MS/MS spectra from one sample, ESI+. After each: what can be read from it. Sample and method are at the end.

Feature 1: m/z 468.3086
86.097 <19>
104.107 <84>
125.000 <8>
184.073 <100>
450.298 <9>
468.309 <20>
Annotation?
[M+H]+ of LPC 14:0, C22H46NO7P (rule-based lipid annotation). RT 9.7 min.
Peak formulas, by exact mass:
468.309 C22H47NO7P+ precursor
450.298 C22H45NO6P+ loss of H2O
184.073 C5H15NO4P+
125.000 C2H6O4P+
104.107 C5H14NO+
86.097 C5H12N+

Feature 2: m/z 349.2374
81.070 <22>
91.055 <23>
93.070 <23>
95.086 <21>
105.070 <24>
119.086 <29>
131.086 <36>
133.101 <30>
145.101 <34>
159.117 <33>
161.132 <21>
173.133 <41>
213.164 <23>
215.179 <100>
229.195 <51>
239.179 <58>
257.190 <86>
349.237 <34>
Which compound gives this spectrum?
The ion is C21H33O4+. (p = 1.00). RT 9.7 min.
Peak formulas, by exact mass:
349.237 C21H33O4+ precursor
257.190 C18H25O+ loss of C3H8O3
239.179 C18H23+ loss of C3H10O4
229.195 C17H25+ loss of C4H8O4
215.179 C16H23+ loss of C5H10O4
213.164 C16H21+ loss of C5H12O4
173.133 C13H17+ loss of C8H16O4
161.132 C12H17+ loss of C9H16O4
159.117 C12H15+ loss of C9H18O4
131.086 C10H11+
119.086 C9H11+
105.070 C8H9+
95.086 C7H11+
93.070 C7H9+
91.055 C7H7+
81.070 C6H9+

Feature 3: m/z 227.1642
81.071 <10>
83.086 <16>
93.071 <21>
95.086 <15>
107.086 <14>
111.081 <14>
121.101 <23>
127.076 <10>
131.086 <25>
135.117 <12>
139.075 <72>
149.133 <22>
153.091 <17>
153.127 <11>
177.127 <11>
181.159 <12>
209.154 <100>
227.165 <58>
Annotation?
The ion is C13H23O3+. (p = 1.00). RT 9.7 min.
Peak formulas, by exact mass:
227.165 C13H23O3+ precursor
209.154 C13H21O2+ loss of H2O
181.159 C12H21O+ loss of CH2O2
177.127 C12H17O+ loss of CH6O2
153.127 C10H17O+ loss of C3H6O2
153.091 C9H13O2+ loss of C4H10O
149.133 C11H17+ loss of C2H6O3
139.075 C8H11O2+ loss of C5H12O
135.117 C10H15+ loss of C3H8O3
131.086 C10H11+ loss of C3H12O3
127.076 C7H11O2+ loss of C6H12O
121.101 C9H13+ loss of C4H10O3
111.081 C7H11O+ loss of C6H12O2
107.086 C8H11+ loss of C5H12O3
95.086 C7H11+ loss of C6H12O3
93.071 C7H9+ loss of C6H14O3
83.086 C6H11+ loss of C7H12O3
81.071 C6H9+ loss of C7H14O3

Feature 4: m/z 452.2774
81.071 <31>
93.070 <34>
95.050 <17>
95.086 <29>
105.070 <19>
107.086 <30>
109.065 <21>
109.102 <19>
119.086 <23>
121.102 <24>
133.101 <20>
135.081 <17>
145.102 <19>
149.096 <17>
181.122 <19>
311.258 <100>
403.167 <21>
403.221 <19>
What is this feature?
Lipid: LPE 16:1 (C21H42NO7P, [M+H]+). RT 9.7 min.
Peak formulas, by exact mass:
311.258 C19H35O3+ loss of C2H8NO4P
181.122 C11H17O2+
149.096 C10H13O+
135.081 C9H11O+
121.102 C9H13+
119.086 C9H11+
109.102 C8H13+
109.065 C7H9O+
107.086 C8H11+
105.070 C8H9+
95.086 C7H11+
95.050 C6H7O+
93.070 C7H9+
81.071 C6H9+

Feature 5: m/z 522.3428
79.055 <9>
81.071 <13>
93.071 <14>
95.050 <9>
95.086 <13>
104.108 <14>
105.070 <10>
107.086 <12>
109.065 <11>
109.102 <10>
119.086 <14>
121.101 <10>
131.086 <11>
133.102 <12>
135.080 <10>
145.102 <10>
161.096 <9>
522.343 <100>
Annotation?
The ion is C29H48NO7+. (p = 0.98). RT 9.8 min.
Peak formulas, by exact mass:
522.343 C29H48NO7+ precursor
161.096 C11H13O+
135.080 C9H11O+
131.086 C10H11+
121.101 C9H13+
119.086 C9H11+
109.102 C8H13+
109.065 C7H9O+
107.086 C8H11+
105.070 C8H9+
104.108 C5H14NO+
95.086 C7H11+
95.050 C6H7O+
93.071 C7H9+
81.071 C6H9+
79.055 C6H7+

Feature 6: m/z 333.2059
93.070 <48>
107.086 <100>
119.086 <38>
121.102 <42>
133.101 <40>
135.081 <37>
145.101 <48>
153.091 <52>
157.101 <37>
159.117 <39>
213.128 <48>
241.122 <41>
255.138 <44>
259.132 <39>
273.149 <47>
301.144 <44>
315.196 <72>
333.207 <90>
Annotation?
The ion is C20H29O4+. (p = 1.00). RT 9.8 min.
Peak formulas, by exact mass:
333.207 C20H29O4+ precursor
315.196 C20H27O3+ loss of H2O
273.149 C17H21O3+ loss of C3H8O
255.138 C17H19O2+ loss of C3H10O2
213.128 C15H17O+ loss of C5H12O3
159.117 C12H15+ loss of C8H14O4
157.101 C12H13+ loss of C8H16O4
153.091 C9H13O2+ loss of C11H16O2
135.081 C9H11O+ loss of C11H18O3
121.102 C9H13+
119.086 C9H11+
107.086 C8H11+
93.070 C7H9+

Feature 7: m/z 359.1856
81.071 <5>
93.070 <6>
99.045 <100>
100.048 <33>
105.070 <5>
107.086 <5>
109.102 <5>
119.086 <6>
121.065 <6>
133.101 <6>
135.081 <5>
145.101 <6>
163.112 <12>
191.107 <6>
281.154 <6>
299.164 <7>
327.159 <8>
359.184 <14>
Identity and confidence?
The ion is C21H27O5+. (p = 0.99). RT 9.8 min.
Peak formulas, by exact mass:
359.184 C21H27O5+ precursor
281.154 C19H21O2+ loss of C2H6O3
191.107 C12H15O2+ loss of C9H12O3
163.112 C11H15O+ loss of C10H12O4
135.081 C9H11O+
121.065 C8H9O+
119.086 C9H11+
109.102 C8H13+
107.086 C8H11+
105.070 C8H9+
99.045 C5H7O2+
93.070 C7H9+
81.071 C6H9+

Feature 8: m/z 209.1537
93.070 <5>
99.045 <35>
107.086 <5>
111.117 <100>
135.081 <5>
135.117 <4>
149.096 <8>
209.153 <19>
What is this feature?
The ion is C13H21O2+. (p = 1.00). RT 9.8 min.
Peak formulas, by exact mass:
209.153 C13H21O2+ precursor
149.096 C10H13O+ loss of C3H8O
135.117 C10H15+ loss of C3H6O2
135.081 C9H11O+ loss of C4H10O
111.117 C8H15+ loss of C5H6O2
107.086 C8H11+ loss of C5H10O2
99.045 C5H7O2+ loss of C8H14
93.070 C7H9+ loss of C6H12O2

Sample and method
Source given for the study: environmental samples
MS platform: Q Exactive
Preparation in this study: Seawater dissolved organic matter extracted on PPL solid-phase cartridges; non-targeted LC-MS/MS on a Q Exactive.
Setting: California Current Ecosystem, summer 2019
Extract: PPL solid-phase extraction
Material: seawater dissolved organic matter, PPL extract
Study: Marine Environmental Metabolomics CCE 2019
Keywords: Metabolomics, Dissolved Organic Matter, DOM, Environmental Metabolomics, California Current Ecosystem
